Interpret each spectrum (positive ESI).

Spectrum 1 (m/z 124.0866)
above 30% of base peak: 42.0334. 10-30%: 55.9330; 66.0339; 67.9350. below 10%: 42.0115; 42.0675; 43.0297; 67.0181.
Ion C6H10N3+, likely [M+H]+ of C6H9N3; structure open. (p = 0.97). Observed at 556 s.
Structure candidates for C6H9N3 [M+H]+, most likely first: 2,4,6-trimethyl-1,3,5-triazine, Cc1nc(C)nc(C)n1, p=0.18 | 2-amino-4,6-dimethylpyrimidine, Cc1cc(C)nc(N)n1, p=0.05 | Cyanomethine, Cc1cc(N)nc(C)n1, p=0.04 | something else, p=0.73
Assigned peaks: 66.0339 = C4H4N+ (loss of C2H6N2) | 42.0334 = C2H4N+ (loss of C4H6N2)

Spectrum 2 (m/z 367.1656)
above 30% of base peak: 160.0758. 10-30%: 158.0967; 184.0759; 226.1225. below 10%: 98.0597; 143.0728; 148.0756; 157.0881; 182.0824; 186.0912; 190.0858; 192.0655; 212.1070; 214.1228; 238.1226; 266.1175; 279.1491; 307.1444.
Ion C21H23N2O4+, likely [M+H]+ of C21H22N2O4; structure open. (p = 0.96). Observed at 556 s.
Structure candidates for C21H22N2O4 [M+H]+, most likely first: Speradine a, CC(=O)C1=C(O)C2C3C4C(=O)N(C)c5cccc(c54)CC3C(C)(C)N2C1=O, p=0.42 | something else, p=0.58
Assigned peaks: 307.1444 = C19H19N2O2+ (loss of C2H4O2) | 266.1175 = C17H16NO2+ (loss of C4H7NO2) | 238.1226 = C16H16NO+ (loss of C5H7NO3) | 226.1225 = C15H16NO+ (loss of C6H7NO3) | 214.1228 = C14H16NO+ (loss of C7H7NO3) | 192.0655 = C10H10NO3+ (loss of C11H13NO) | 190.0858 = C11H12NO2+ (loss of C10H11NO2) | 184.0759 = C12H10NO+ (loss of C9H13NO3) | 160.0758 = C10H10NO+ | 158.0967 = C11H12N+ | 148.0756 = C9H10NO+

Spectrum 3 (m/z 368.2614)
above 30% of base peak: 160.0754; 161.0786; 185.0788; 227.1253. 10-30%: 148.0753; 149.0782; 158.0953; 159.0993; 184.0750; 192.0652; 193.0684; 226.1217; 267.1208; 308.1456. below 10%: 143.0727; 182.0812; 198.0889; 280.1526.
Not annotated. Observed at 558 s.

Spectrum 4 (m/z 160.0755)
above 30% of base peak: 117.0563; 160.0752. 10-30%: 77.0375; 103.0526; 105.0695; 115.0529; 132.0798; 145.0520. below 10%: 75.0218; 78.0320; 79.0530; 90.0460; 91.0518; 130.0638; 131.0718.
Ion C10H10NO+, likely [M+H]+ of C10H9NO; structure open. Class: Indoles and derivatives. (p = 0.92). Observed at 558 s.
Assigned peaks: 160.0752 = C10H10NO+ (precursor) | 145.0520 = C9H7NO+• | 132.0798 = C9H10N+ (loss of CO) | 117.0563 = C8H7N+• | 105.0695 = C8H9+ (loss of C2HNO) | 77.0375 = C6H5+ (loss of C4H5NO)

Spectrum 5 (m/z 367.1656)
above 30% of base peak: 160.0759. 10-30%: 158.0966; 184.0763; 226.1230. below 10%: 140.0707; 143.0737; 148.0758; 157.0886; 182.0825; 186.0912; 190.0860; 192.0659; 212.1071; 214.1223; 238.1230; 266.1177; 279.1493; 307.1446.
Ion C21H23N2O4+, likely [M+H]+ of C21H22N2O4; structure open. (p = 0.96). Observed at 559 s.
Structure candidates for C21H22N2O4 [M+H]+, most likely first: Speradine a, CC(=O)C1=C(O)C2C3C4C(=O)N(C)c5cccc(c54)CC3C(C)(C)N2C1=O, p=0.42 | something else, p=0.58
Assigned peaks: 307.1446 = C19H19N2O2+ (loss of C2H4O2) | 279.1493 = C18H19N2O+ (loss of C3H4O3) | 266.1177 = C17H16NO2+ (loss of C4H7NO2) | 238.1230 = C16H16NO+ (loss of C5H7NO3) | 226.1230 = C15H16NO+ (loss of C6H7NO3) | 214.1223 = C14H16NO+ (loss of C7H7NO3) | 192.0659 = C10H10NO3+ (loss of C11H13NO) | 190.0860 = C11H12NO2+ (loss of C10H11NO2) | 186.0912 = C12H12NO+ (loss of C9H11NO3) | 184.0763 = C12H10NO+ (loss of C9H13NO3) | 160.0759 = C10H10NO+ | 158.0966 = C11H12N+ | 148.0758 = C9H10NO+

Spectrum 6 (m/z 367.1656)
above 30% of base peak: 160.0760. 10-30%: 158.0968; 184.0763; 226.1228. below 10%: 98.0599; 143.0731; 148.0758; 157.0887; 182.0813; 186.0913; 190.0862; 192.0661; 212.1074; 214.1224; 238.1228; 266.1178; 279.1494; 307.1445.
Ion C21H23N2O4+, likely [M+H]+ of C21H22N2O4; structure open. (p = 0.96). Observed at 560 s.
Structure candidates for C21H22N2O4 [M+H]+, most likely first: Speradine a, CC(=O)C1=C(O)C2C3C4C(=O)N(C)c5cccc(c54)CC3C(C)(C)N2C1=O, p=0.42 | something else, p=0.58
Assigned peaks: 307.1445 = C19H19N2O2+ (loss of C2H4O2) | 279.1494 = C18H19N2O+ (loss of C3H4O3) | 266.1178 = C17H16NO2+ (loss of C4H7NO2) | 238.1228 = C16H16NO+ (loss of C5H7NO3) | 226.1228 = C15H16NO+ (loss of C6H7NO3) | 214.1224 = C14H16NO+ (loss of C7H7NO3) | 212.1074 = C14H14NO+ (loss of C7H9NO3) | 192.0661 = C10H10NO3+ (loss of C11H13NO) | 190.0862 = C11H12NO2+ (loss of C10H11NO2) | 184.0763 = C12H10NO+ (loss of C9H13NO3) | 182.0813 = C9H12NO3+ (loss of C12H11NO) | 160.0760 = C10H10NO+ | 158.0968 = C11H12N+ | 148.0758 = C9H10NO+

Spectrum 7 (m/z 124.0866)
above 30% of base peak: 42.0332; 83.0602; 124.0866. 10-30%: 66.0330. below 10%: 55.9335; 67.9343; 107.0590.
Ion formula C6H10N3+; adduct and structure open. (p = 1.00). Observed at 561 s.
Assigned peaks: 124.0866 = C6H10N3+ (precursor) | 83.0602 = C4H7N2+ (loss of C2H3N) | 66.0330 = C4H4N+ (loss of C2H6N2) | 42.0332 = C2H4N+ (loss of C4H6N2)

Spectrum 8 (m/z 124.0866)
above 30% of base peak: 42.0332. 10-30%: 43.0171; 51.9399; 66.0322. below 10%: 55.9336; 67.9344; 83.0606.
Ion C6H10N3+, likely [M+H]+ of C6H9N3; structure open. (p = 0.97). Observed at 561 s.
Structure candidates for C6H9N3 [M+H]+, most likely first: 2,4,6-trimethyl-1,3,5-triazine, Cc1nc(C)nc(C)n1, p=0.18 | 2-amino-4,6-dimethylpyrimidine, Cc1cc(C)nc(N)n1, p=0.05 | Cyanomethine, Cc1cc(N)nc(C)n1, p=0.04 | something else, p=0.73
Assigned peaks: 83.0606 = C4H7N2+ (loss of C2H3N) | 42.0332 = C2H4N+ (loss of C4H6N2)

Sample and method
Source: Aspergillus section Flavi
Mass spectrometer: Agilent Quadrupole Time-of-Flight LC/MS
Study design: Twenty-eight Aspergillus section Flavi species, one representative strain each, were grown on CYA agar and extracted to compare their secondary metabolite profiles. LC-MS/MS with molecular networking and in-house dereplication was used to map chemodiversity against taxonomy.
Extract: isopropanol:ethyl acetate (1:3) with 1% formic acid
Medium: Czapek yeast agar (CYA)
Material: agar culture plugs
Time: 7 days
Project: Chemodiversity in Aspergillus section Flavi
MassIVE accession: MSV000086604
